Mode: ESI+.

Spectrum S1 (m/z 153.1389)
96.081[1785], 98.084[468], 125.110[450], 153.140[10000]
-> The ion is C9H17N2+. Class: Azepanes. It comes off at 11.9 min.

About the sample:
Species named by the depositors: Mus musculus
MS platform: impact
Preparation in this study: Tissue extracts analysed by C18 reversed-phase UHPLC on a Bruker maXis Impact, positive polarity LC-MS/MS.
Method: C18 RP-UHPLC positive maXis Impact
